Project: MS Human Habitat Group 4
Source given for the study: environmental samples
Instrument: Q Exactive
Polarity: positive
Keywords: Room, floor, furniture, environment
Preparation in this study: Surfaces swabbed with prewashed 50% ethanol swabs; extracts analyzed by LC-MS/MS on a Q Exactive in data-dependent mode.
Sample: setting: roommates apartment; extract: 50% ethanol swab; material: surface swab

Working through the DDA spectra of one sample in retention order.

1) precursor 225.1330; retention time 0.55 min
89.060[100%] "C4H9O2+" | 101.060[90%] "C5H9O2+" | 167.070[34%] | 133.086[31%] | 225.132[18%] "C9H21O6+ (precursor)" | 107.071[17%] "C4H11O3+" |
145.086[16%] "C7H13O3+ (loss of C2H8O3)" | 119.070[13%] "C5H11O3+" | 177.054[13%] | 163.096[11%] "C7H15O4+ (loss of C2H6O2)" | 87.044[10%] "C4H7O2+" | 165.054[10%] |
75.045[9%] "C3H7O2+" | 209.095[8%] | 151.096[6%] "C6H15O4+ (loss of C3H6O2)" | 102.063[6%] | 149.059[5%] | 90.063[5%] |
113.964[5%] | 99.044[5%] "C5H7O2+" | 137.060[4%] "C8H9O2+ (loss of CH12O4)" | 85.065[4%] "C5H9O+"
Identity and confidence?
Likely formula C9H20O6 ([M+H]+, ion C9H21O6+).
Chance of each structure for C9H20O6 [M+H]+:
  3-[2-[2-(2-hydroxyethoxy)ethoxy]ethoxy]propane-1,2-diol, OCCOCCOCCOCC(O)CO, p=0.21
  OCCOCCOCC(O)COCCO, p=0.09
  2-[2,3-bis(2-hydroxyethoxy)propoxy]ethanol, OCCOCC(COCCO)OCCO, p=0.04
  none of these, p=0.66

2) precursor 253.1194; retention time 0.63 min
253.118[100%] "C12H17N2O4+ (precursor)" | 139.050[48%] "C6H7N2O2+" | 106.050[31%] "C3H8NO3+" | 149.025[28%] | 103.039[21%] "C4H7O3+" | 87.045[15%] |
210.112[12%] "C11H16NO3+ (loss of HNCO)" | 97.065[12%] "C6H9O+" | 190.050[12%] "C10H8NO3+ (loss of C2H9NO)" | 89.060[11%] "C4H9O2+" | 162.093[11%] | 120.082[9%] |
235.112[9%] | 230.999[9%] | 165.091[8%] "C10H13O2+ (loss of C2H4N2O2)" | 219.053[8%] | 166.088[8%] | 190.089[8%] |
208.100[7%] | 95.051[7%] | 88.041[7%] | 209.104[7%] "C11H15NO3+•"
Annotation?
Likely formula C12H16N2O4 ([M+H]+, ion C12H17N2O4+).

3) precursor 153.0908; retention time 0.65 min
95.050[100%] "C6H7O+ (loss of C3H6O)" | 113.964[47%] | 109.065[25%] "C7H9O+ (loss of C2H4O)" | 111.081[24%] "C7H11O+ (loss of C2H2O)" | 131.974[24%] | 132.044[23%] |
130.982[23%] | 111.044[21%] "C6H7O2+ (loss of C3H6)" | 153.091[19%] "C9H13O2+ (precursor)" | 97.065[16%] "C6H9O+ (loss of C3H4O)" | 137.023[16%] | 81.070[15%] "C6H9+ (loss of C3H4O2)" |
105.039[14%] | 93.070[14%] "C7H9+ (loss of C2H4O2)" | 107.049[14%] "C7H7O+ (loss of C2H6O)" | 125.060[13%] "C7H9O2+ (loss of C2H4)" | 79.055[12%] "C6H7+ (loss of C3H6O2)" | 119.036[11%] |
99.044[9%] "C5H7O2+ (loss of C4H6)" | 90.948[8%] | 107.086[8%] "C8H11+ (loss of CH2O2)" | 124.076[8%]
What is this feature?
The ion is C9H13O2+.

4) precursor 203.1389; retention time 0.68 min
132.102[100%] "C6H14NO2+ (loss of C3H5NO)" | 86.097[74%] "C5H12N+" | 111.044[63%] "C6H7O2+ (loss of C3H12N2O)" | 129.055[47%] "C6H9O3+ (loss of C3H10N2)" | 101.060[47%] "C5H9O2+" | 83.050[22%] "C5H7O+" |
156.138[19%] | 99.044[18%] "C5H7O2+" | 86.061[17%] "C4H8NO+" | 147.065[15%] | 114.055[13%] "C5H8NO2+ (loss of C4H11NO)" | 157.135[12%] |
139.076[11%] "C8H11O2+ (loss of CH8N2O)" | 109.065[9%] "C7H9O+ (loss of C2H10N2O2)" | 141.091[9%] "C8H13O2+ (loss of CH6N2O)" | 81.070[8%] "C6H9+" | 203.142[8%] | 125.060[7%] "C7H9O2+ (loss of C2H10N2O)" |
158.118[7%] "C8H16NO2+ (loss of CH3NO)" | 95.050[7%] "C6H7O+" | 85.065[7%] "C5H9O+" | 167.072[7%]
Identity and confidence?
Likely formula C9H18N2O3 ([M+H]+, ion C9H19N2O3+).
Chance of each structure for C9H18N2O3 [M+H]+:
  Ala-Leu, CC(C)CC(NC(=O)C(C)N)C(=O)O, p=0.30
  Ala-Ile, CCC(C)C(NC(=O)C(C)N)C(=O)O, p=0.16
  none of these, p=0.54

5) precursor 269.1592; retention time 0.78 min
89.060[100%] "C4H9O2+" | 101.060[66%] "C5H9O2+" | 133.086[37%] | 145.086[30%] "C7H13O3+" | 269.159[25%] "C11H25O7+ (precursor)" | 175.096[21%] "C8H15O4+ (loss of C3H10O3)" |
87.045[16%] "C4H7O2+" | 151.096[12%] "C6H15O4+" | 107.071[11%] "C4H11O3+" | 163.096[11%] "C7H15O4+" | 207.122[8%] "C9H19O5+ (loss of C2H6O2)" | 119.070[6%] "C5H11O3+" |
103.039[6%] "C4H7O3+" | 90.063[5%] | 253.128[5%] "C10H21O7+ (loss of CH4)" | 225.133[5%] "C9H21O6+ (loss of C2H4O)"
Which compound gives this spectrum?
The ion is C11H25O7+.

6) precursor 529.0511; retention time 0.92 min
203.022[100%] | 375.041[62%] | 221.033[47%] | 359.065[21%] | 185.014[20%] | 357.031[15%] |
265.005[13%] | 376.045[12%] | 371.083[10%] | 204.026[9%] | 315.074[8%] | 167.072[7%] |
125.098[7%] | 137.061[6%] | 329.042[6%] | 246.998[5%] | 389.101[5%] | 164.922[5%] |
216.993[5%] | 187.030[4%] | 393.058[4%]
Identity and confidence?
Unassigned.

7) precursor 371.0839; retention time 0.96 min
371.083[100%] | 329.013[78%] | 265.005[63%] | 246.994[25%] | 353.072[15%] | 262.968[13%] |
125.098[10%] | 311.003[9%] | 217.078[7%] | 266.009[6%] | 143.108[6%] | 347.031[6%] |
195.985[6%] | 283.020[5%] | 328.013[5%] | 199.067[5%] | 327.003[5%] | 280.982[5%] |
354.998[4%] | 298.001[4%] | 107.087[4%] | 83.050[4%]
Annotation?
Unassigned.

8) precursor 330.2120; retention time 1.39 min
89.060[100%] "C4H9O2+" | 313.185[72%] "C13H29O8+ (loss of NH3)" | 133.086[62%] | 101.060[42%] "C5H9O2+" | 145.086[29%] "C7H13O3+" | 151.096[16%] "C6H15O4+" |
314.189[13%] | 207.122[9%] | 107.070[7%] "C4H11O3+" | 134.089[7%] | 163.096[6%] "C7H15O4+" | 87.044[6%] "C4H7O2+" |
90.063[6%] | 177.112[5%] "C8H17O4+" | 189.112[5%] | 119.070[5%] "C5H11O3+" | 195.123[4%] "C8H19O5+"
Identity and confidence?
Likely formula C13H28O8 ([M+NH4]+, ion C13H32NO8+).
Chance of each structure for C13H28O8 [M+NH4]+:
  OCCOCCOCCOCC(O)COCCOCCO (in silico), p=0.07
  OCCOCCOCCOCCOCC(O)COCCO (in silico), p=0.04
  pentaerythritol ethoxylate (3/4 EO/OH), OCCOCC(COCCO)(COCCO)COCCO, p=0.03
  none of these, p=0.86
